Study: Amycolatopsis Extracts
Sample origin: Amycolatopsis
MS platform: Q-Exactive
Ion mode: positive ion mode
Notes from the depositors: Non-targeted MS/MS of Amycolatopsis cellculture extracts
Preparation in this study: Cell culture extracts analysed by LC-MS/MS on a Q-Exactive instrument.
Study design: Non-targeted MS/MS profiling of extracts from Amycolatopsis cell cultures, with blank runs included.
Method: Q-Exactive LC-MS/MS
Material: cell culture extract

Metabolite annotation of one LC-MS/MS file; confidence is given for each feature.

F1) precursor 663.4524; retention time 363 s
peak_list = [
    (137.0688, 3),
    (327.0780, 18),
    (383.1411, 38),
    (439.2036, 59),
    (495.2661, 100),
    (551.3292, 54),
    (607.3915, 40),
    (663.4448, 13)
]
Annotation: Neutral formula C42H63O4P ([M+H]+); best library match Tris(2,4-di-tert-butylphenyl)phosphate, SMILES CC(C)(C)c1ccc(OP(=O)(Oc2ccc(C(C)(C)C)cc2C(C)(C)C)Oc2ccc(C(C)(C)C)cc2C(C)(C)C)c(C(C)(C)C)c1.
Peak formulas, by exact mass: m/z 607.3915 C38H56O4P+ (C4H8 lost); m/z 551.3292 C34H48O4P+ (C8H16 lost); m/z 495.2661 C30H40O4P+ (C12H24 lost); m/z 439.2036 C26H32O4P+; m/z 383.1411 C22H24O4P+

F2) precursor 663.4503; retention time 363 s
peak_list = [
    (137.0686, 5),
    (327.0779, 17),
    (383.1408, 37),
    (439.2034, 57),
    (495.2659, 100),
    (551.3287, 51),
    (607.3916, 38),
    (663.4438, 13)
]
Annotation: Neutral formula C42H63O4P ([M+H]+); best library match Tris(2,4-di-tert-butylphenyl)phosphate, SMILES CC(C)(C)c1ccc(OP(=O)(Oc2ccc(C(C)(C)C)cc2C(C)(C)C)Oc2ccc(C(C)(C)C)cc2C(C)(C)C)c(C(C)(C)C)c1. Belongs to Organic phosphoric acids and derivatives.
Peak formulas, by exact mass: m/z 607.3916 C38H56O4P+ (C4H8 lost); m/z 551.3287 C34H48O4P+ (C8H16 lost); m/z 495.2659 C30H40O4P+ (C12H24 lost); m/z 439.2034 C26H32O4P+; m/z 383.1408 C22H24O4P+

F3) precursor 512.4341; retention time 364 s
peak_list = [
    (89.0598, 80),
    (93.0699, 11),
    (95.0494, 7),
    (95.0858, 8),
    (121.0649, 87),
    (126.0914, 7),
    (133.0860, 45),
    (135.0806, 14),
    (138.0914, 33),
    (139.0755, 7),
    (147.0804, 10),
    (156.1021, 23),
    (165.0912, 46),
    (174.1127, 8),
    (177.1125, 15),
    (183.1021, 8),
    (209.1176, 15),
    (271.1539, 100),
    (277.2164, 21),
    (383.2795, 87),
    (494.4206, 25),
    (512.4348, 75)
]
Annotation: Composition C30H58NO5+; not identified further. Estimated probability 1.00.
Peak formulas, by exact mass: m/z 512.4348 C30H58NO5+ (precursor); m/z 494.4206 C30H56NO4+ (H2O lost); m/z 383.2795 C22H39O5+ (C8H19N lost); m/z 277.2164 C18H29O2+; m/z 271.1539 C14H23O5+; m/z 209.1176 C12H17O3+; m/z 183.1021 C10H15O3+; m/z 174.1127 C8H16NO3+; m/z 165.0912 C10H13O2+; m/z 156.1021 C8H14NO2+; m/z 147.0804 C10H11O+; m/z 139.0755 C8H11O2+; m/z 135.0806 C9H11O+; m/z 121.0649 C8H9O+; m/z 95.0858 C7H11+; m/z 95.0494 C6H7O+; m/z 93.0699 C7H9+

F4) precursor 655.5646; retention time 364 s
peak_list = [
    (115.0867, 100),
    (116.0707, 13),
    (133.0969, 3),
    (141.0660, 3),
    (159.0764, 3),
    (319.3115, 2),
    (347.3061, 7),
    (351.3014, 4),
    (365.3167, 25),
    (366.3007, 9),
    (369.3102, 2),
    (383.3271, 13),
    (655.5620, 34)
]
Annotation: Likely formula C38H74N2O6 ([M+H]+, ion C38H75N2O6+). Class: Carboxylic acids and derivatives. Estimated probability 0.98.
Candidates for C38H74N2O6 [M+H]+, with the chance of each: CC(C)CCCCCCCCCCCC(CC(=O)NC(CCCN)C(=O)O)OC(=O)CC(O)CCCCCCCCCCC(C)C (in silico), p=9%; CC(C)CCCCCCCCCCCC(O)CC(=O)NC(CCCNC(=O)CC(O)CCCCCCCCCCC(C)C)C(=O)O (in silico), p=3%; not listed, p=88%
Peak formulas, by exact mass: m/z 655.5620 C38H75N2O6+ (precursor); m/z 383.3271 C22H43N2O3+; m/z 366.3007 C22H40NO3+; m/z 365.3167 C22H41N2O2+; m/z 347.3061 C22H39N2O+; m/z 116.0707 C5H10NO2+; m/z 115.0867 C5H11N2O+

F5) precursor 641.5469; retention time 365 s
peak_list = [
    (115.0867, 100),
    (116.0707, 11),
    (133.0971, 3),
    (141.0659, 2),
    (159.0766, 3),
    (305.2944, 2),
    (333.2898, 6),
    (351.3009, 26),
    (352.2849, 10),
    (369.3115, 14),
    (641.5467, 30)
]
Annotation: Likely formula C37H72N2O6 ([M+H]+, ion C37H73N2O6+). Class: Carboxylic acids and derivatives. Estimated probability 0.96.
Candidates for C37H72N2O6 [M+H]+, with the chance of each: CCCCCCCCCCCCCC(O)CC(=O)OC(CCCCCCCCCCCCC)CC(=O)NC(CCCN)C(=O)O (in silico), p=12%; CC(C)CCCCCCCCCCC(O)CC(=O)OC(CCCCCCCCCCC(C)C)CC(=O)NC(CCCN)C(=O)O (in silico), p=5%; not listed, p=83%
Peak formulas, by exact mass: m/z 641.5467 C37H73N2O6+ (precursor); m/z 369.3115 C21H41N2O3+; m/z 352.2849 C21H38NO3+; m/z 351.3009 C21H39N2O2+; m/z 333.2898 C21H37N2O+; m/z 116.0707 C5H10NO2+; m/z 115.0867 C5H11N2O+

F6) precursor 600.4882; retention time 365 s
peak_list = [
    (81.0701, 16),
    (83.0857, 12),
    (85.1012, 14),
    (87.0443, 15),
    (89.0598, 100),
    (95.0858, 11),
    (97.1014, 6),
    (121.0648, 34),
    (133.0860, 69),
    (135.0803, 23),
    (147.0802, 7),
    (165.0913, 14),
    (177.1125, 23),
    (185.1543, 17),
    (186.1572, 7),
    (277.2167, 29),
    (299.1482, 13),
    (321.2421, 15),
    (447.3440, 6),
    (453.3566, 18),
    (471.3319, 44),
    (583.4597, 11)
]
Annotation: Likely formula C34H62O7 ([M+NH4]+, ion C34H66NO7+). Class: Benzene and substituted derivatives. Estimated probability 0.95.
Candidates for C34H62O7 [M+NH4]+, with the chance of each: CC(C)(C)CC(C)(C)c1ccc(OCCOCCOCCOCCOCCOCCO)c(C(C)(C)CC(C)(C)C)c1 (in silico), p=6%; CCCCCCCCOCCOCCOCCOCCOCCOCCOc1ccc(C(C)(C)CC(C)(C)C)cc1 (in silico), p=5%; not listed, p=89%
Peak formulas, by exact mass: m/z 583.4597 C34H63O7+ (NH3 lost); m/z 471.3319 C26H47O7+ (C8H19N lost); m/z 453.3566 C27H49O5+ (C7H17NO2 lost); m/z 321.2421 C20H33O3+; m/z 299.1482 C15H23O6+; m/z 277.2167 C18H29O2+; m/z 185.1543 C11H21O2+; m/z 165.0913 C10H13O2+; m/z 147.0802 C10H11O+; m/z 135.0803 C9H11O+; m/z 121.0648 C8H9O+; m/z 97.1014 C7H13+; m/z 95.0858 C7H11+; m/z 87.0443 C4H7O2+; m/z 85.1012 C6H13+; m/z 83.0857 C6H11+; m/z 81.0701 C6H9+

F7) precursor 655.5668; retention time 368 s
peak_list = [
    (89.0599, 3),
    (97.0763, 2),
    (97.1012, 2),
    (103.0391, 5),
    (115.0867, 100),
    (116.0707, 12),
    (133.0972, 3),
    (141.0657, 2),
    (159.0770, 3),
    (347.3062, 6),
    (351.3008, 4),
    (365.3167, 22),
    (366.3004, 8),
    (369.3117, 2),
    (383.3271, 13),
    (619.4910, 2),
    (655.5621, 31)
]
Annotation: Likely formula C38H74N2O6 ([M+H]+, ion C38H75N2O6+). Class: Carboxylic acids and derivatives. Estimated probability 0.98.
Candidates for C38H74N2O6 [M+H]+, with the chance of each: CC(C)CCCCCCCCCCCC(CC(=O)NC(CCCN)C(=O)O)OC(=O)CC(O)CCCCCCCCCCC(C)C (in silico), p=9%; CC(C)CCCCCCCCCCCC(O)CC(=O)NC(CCCNC(=O)CC(O)CCCCCCCCCCC(C)C)C(=O)O (in silico), p=3%; not listed, p=88%
Peak formulas, by exact mass: m/z 655.5621 C38H75N2O6+ (precursor); m/z 383.3271 C22H43N2O3+; m/z 366.3004 C22H40NO3+; m/z 365.3167 C22H41N2O2+; m/z 347.3062 C22H39N2O+; m/z 116.0707 C5H10NO2+; m/z 115.0867 C5H11N2O+; m/z 103.0391 C4H7O3+

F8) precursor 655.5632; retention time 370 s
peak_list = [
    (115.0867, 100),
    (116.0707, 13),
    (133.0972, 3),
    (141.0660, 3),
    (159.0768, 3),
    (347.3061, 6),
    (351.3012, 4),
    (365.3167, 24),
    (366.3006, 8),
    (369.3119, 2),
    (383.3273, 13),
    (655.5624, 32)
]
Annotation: Likely formula C38H74N2O6 ([M+H]+, ion C38H75N2O6+). Class: Carboxylic acids and derivatives. Estimated probability 0.98.
Candidates for C38H74N2O6 [M+H]+, with the chance of each: CC(C)CCCCCCCCCCCC(CC(=O)NC(CCCN)C(=O)O)OC(=O)CC(O)CCCCCCCCCCC(C)C (in silico), p=9%; CC(C)CCCCCCCCCCCC(O)CC(=O)NC(CCCNC(=O)CC(O)CCCCCCCCCCC(C)C)C(=O)O (in silico), p=3%; not listed, p=88%
Peak formulas, by exact mass: m/z 655.5624 C38H75N2O6+ (precursor); m/z 383.3273 C22H43N2O3+; m/z 366.3006 C22H40NO3+; m/z 365.3167 C22H41N2O2+; m/z 347.3061 C22H39N2O+; m/z 116.0707 C5H10NO2+; m/z 115.0867 C5H11N2O+

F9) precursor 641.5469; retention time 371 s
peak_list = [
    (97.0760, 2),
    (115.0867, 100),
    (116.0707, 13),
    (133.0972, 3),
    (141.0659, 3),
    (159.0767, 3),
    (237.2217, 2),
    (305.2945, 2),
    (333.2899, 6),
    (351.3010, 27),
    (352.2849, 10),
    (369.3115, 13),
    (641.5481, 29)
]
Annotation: Likely formula C37H72N2O6 ([M+H]+, ion C37H73N2O6+). Estimated probability 0.96.
Candidates for C37H72N2O6 [M+H]+, with the chance of each: CCCCCCCCCCCCCC(O)CC(=O)OC(CCCCCCCCCCCCC)CC(=O)NC(CCCN)C(=O)O (in silico), p=12%; CC(C)CCCCCCCCCCC(O)CC(=O)OC(CCCCCCCCCCC(C)C)CC(=O)NC(CCCN)C(=O)O (in silico), p=5%; not listed, p=83%
Peak formulas, by exact mass: m/z 641.5481 C37H73N2O6+ (precursor); m/z 369.3115 C21H41N2O3+; m/z 352.2849 C21H38NO3+; m/z 351.3010 C21H39N2O2+; m/z 333.2899 C21H37N2O+; m/z 116.0707 C5H10NO2+; m/z 115.0867 C5H11N2O+

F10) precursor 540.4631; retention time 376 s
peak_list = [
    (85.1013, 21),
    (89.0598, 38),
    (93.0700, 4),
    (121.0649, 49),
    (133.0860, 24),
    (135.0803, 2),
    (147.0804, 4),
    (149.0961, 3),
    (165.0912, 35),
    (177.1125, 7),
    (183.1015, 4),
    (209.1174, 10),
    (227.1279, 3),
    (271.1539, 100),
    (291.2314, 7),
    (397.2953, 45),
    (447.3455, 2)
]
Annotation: Likely formula C32H58O5 ([M+NH4]+, ion C32H62NO5+). Estimated probability 0.95.
Peak formulas, by exact mass: m/z 397.2953 C23H41O5+ (C9H21N lost); m/z 291.2314 C19H31O2+; m/z 271.1539 C14H23O5+; m/z 209.1174 C12H17O3+; m/z 183.1015 C10H15O3+; m/z 165.0912 C10H13O2+; m/z 147.0804 C10H11O+; m/z 121.0649 C8H9O+; m/z 93.0700 C7H9+; m/z 85.1013 C6H13+

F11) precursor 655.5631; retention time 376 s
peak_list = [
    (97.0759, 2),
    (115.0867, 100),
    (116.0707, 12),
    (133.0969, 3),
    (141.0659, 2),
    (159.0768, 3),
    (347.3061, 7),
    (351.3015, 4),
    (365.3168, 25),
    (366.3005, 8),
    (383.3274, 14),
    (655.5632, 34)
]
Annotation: Likely formula C38H74N2O6 ([M+H]+, ion C38H75N2O6+). Class: Carboxylic acids and derivatives. Estimated probability 0.98.
Candidates for C38H74N2O6 [M+H]+, with the chance of each: CC(C)CCCCCCCCCCCC(CC(=O)NC(CCCN)C(=O)O)OC(=O)CC(O)CCCCCCCCCCC(C)C (in silico), p=9%; CC(C)CCCCCCCCCCCC(O)CC(=O)NC(CCCNC(=O)CC(O)CCCCCCCCCCC(C)C)C(=O)O (in silico), p=3%; not listed, p=88%
Peak formulas, by exact mass: m/z 655.5632 C38H75N2O6+ (precursor); m/z 383.3274 C22H43N2O3+; m/z 366.3005 C22H40NO3+; m/z 365.3168 C22H41N2O2+; m/z 351.3015 C21H39N2O2+; m/z 347.3061 C22H39N2O+; m/z 116.0707 C5H10NO2+; m/z 115.0867 C5H11N2O+

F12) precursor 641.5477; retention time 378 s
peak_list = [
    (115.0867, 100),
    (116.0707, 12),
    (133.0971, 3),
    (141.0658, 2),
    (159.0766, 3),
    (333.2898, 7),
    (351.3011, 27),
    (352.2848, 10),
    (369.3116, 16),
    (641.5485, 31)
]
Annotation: Likely formula C37H72N2O6 ([M+H]+, ion C37H73N2O6+). Class: Carboxylic acids and derivatives. Estimated probability 0.96.
Candidates for C37H72N2O6 [M+H]+, with the chance of each: CCCCCCCCCCCCCC(O)CC(=O)OC(CCCCCCCCCCCCC)CC(=O)NC(CCCN)C(=O)O (in silico), p=12%; CC(C)CCCCCCCCCCC(O)CC(=O)OC(CCCCCCCCCCC(C)C)CC(=O)NC(CCCN)C(=O)O (in silico), p=5%; not listed, p=83%
Peak formulas, by exact mass: m/z 641.5485 C37H73N2O6+ (precursor); m/z 369.3116 C21H41N2O3+; m/z 352.2848 C21H38NO3+; m/z 351.3011 C21H39N2O2+; m/z 333.2898 C21H37N2O+; m/z 116.0707 C5H10NO2+; m/z 115.0867 C5H11N2O+

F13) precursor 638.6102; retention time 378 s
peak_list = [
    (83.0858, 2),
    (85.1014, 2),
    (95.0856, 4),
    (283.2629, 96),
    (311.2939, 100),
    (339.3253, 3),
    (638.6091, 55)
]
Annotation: Composition C40H80NO4+; not identified further. Estimated probability 0.95.
Peak formulas, by exact mass: m/z 638.6091 C40H80NO4+ (precursor); m/z 311.2939 C20H39O2+; m/z 283.2629 C18H35O2+

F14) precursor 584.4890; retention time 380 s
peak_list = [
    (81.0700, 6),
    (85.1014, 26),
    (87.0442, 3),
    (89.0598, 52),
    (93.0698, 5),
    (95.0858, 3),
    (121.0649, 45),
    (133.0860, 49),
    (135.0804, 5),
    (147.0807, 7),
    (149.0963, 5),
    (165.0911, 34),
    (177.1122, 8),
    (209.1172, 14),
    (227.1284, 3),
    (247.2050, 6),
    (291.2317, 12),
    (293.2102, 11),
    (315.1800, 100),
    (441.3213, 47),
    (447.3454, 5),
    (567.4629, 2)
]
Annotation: Likely formula C34H62O6 ([M+NH4]+, ion C34H66NO6+). Estimated probability 0.93.
Peak formulas, by exact mass: m/z 441.3213 C25H45O6+ (C9H21N lost); m/z 315.1800 C16H27O6+; m/z 293.2102 C18H29O3+; m/z 291.2317 C19H31O2+; m/z 247.2050 C17H27O+; m/z 209.1172 C12H17O3+; m/z 165.0911 C10H13O2+; m/z 149.0963 C10H13O+; m/z 147.0807 C10H11O+; m/z 135.0804 C9H11O+; m/z 121.0649 C8H9O+; m/z 93.0698 C7H9+; m/z 85.1014 C6H13+; m/z 81.0700 C6H9+

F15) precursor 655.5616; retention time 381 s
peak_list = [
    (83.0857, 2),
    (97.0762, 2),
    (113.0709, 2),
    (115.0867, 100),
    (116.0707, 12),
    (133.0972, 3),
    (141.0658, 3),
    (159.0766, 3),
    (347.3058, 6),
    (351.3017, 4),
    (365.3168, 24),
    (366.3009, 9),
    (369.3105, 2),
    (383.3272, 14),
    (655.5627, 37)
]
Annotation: Likely formula C38H74N2O6 ([M+H]+, ion C38H75N2O6+). Class: Carboxylic acids and derivatives. Estimated probability 0.98.
Candidates for C38H74N2O6 [M+H]+, with the chance of each: CC(C)CCCCCCCCCCCC(CC(=O)NC(CCCN)C(=O)O)OC(=O)CC(O)CCCCCCCCCCC(C)C (in silico), p=9%; CC(C)CCCCCCCCCCCC(O)CC(=O)NC(CCCNC(=O)CC(O)CCCCCCCCCCC(C)C)C(=O)O (in silico), p=3%; not listed, p=88%
Peak formulas, by exact mass: m/z 655.5627 C38H75N2O6+ (precursor); m/z 383.3272 C22H43N2O3+; m/z 366.3009 C22H40NO3+; m/z 365.3168 C22H41N2O2+; m/z 347.3058 C22H39N2O+; m/z 116.0707 C5H10NO2+; m/z 115.0867 C5H11N2O+

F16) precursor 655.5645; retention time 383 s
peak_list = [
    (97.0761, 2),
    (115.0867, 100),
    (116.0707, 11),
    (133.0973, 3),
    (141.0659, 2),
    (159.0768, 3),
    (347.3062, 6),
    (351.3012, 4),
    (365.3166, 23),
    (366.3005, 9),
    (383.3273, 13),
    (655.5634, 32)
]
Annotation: Likely formula C38H74N2O6 ([M+H]+, ion C38H75N2O6+). Class: Carboxylic acids and derivatives. Estimated probability 0.98.
Candidates for C38H74N2O6 [M+H]+, with the chance of each: CC(C)CCCCCCCCCCCC(CC(=O)NC(CCCN)C(=O)O)OC(=O)CC(O)CCCCCCCCCCC(C)C (in silico), p=9%; CC(C)CCCCCCCCCCCC(O)CC(=O)NC(CCCNC(=O)CC(O)CCCCCCCCCCC(C)C)C(=O)O (in silico), p=3%; not listed, p=88%
Peak formulas, by exact mass: m/z 655.5634 C38H75N2O6+ (precursor); m/z 383.3273 C22H43N2O3+; m/z 366.3005 C22H40NO3+; m/z 365.3166 C22H41N2O2+; m/z 347.3062 C22H39N2O+; m/z 116.0707 C5H10NO2+; m/z 115.0867 C5H11N2O+

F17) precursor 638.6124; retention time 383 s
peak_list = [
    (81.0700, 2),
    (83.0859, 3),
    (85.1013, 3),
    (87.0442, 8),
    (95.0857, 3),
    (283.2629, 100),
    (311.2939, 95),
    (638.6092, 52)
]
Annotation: Composition C40H80NO4+; not identified further. Estimated probability 0.95.
Peak formulas, by exact mass: m/z 638.6092 C40H80NO4+ (precursor); m/z 311.2939 C20H39O2+; m/z 283.2629 C18H35O2+; m/z 87.0442 C4H7O2+

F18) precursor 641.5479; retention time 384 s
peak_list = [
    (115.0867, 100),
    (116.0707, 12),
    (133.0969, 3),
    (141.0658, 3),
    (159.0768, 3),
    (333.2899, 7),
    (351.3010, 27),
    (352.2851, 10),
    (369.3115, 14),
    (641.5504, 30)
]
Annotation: Likely formula C37H72N2O6 ([M+H]+, ion C37H73N2O6+). Class: Carboxylic acids and derivatives. Estimated probability 0.96.
Candidates for C37H72N2O6 [M+H]+, with the chance of each: CCCCCCCCCCCCCC(O)CC(=O)OC(CCCCCCCCCCCCC)CC(=O)NC(CCCN)C(=O)O (in silico), p=12%; CC(C)CCCCCCCCCCC(O)CC(=O)OC(CCCCCCCCCCC(C)C)CC(=O)NC(CCCN)C(=O)O (in silico), p=5%; not listed, p=83%
Peak formulas, by exact mass: m/z 641.5504 C37H73N2O6+ (precursor); m/z 369.3115 C21H41N2O3+; m/z 352.2851 C21H38NO3+; m/z 351.3010 C21H39N2O2+; m/z 333.2899 C21H37N2O+; m/z 116.0707 C5H10NO2+; m/z 115.0867 C5H11N2O+

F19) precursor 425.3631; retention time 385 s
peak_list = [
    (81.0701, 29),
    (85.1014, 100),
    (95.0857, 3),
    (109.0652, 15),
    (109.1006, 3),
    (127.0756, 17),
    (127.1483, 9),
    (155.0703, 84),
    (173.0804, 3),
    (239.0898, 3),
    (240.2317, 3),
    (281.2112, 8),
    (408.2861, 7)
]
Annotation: C26H48O4, [M+H]+: DINCH or an isomer (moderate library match). CC(C)CCCCCCOC(=O)C1CCCCC1C(=O)OCCCCCCC(C)C.
Peak formulas, by exact mass: m/z 281.2112 C17H29O3+ (C9H20O lost); m/z 155.0703 C8H11O3+; m/z 127.1483 C9H19+; m/z 127.0756 C7H11O2+; m/z 109.0652 C7H9O+; m/z 85.1014 C6H13+; m/z 81.0701 C6H9+

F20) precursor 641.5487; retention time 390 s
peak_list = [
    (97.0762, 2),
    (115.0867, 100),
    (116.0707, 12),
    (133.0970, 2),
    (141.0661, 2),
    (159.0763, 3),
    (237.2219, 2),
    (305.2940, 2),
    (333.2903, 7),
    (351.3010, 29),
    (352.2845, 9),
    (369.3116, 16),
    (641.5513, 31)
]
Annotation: Likely formula C37H72N2O6 ([M+H]+, ion C37H73N2O6+). Class: Carboxylic acids and derivatives. Estimated probability 0.96.
Candidates for C37H72N2O6 [M+H]+, with the chance of each: CCCCCCCCCCCCCC(O)CC(=O)OC(CCCCCCCCCCCCC)CC(=O)NC(CCCN)C(=O)O (in silico), p=12%; CC(C)CCCCCCCCCCC(O)CC(=O)OC(CCCCCCCCCCC(C)C)CC(=O)NC(CCCN)C(=O)O (in silico), p=5%; not listed, p=83%
Peak formulas, by exact mass: m/z 641.5513 C37H73N2O6+ (precursor); m/z 369.3116 C21H41N2O3+; m/z 352.2845 C21H38NO3+; m/z 351.3010 C21H39N2O2+; m/z 333.2903 C21H37N2O+; m/z 116.0707 C5H10NO2+; m/z 115.0867 C5H11N2O+
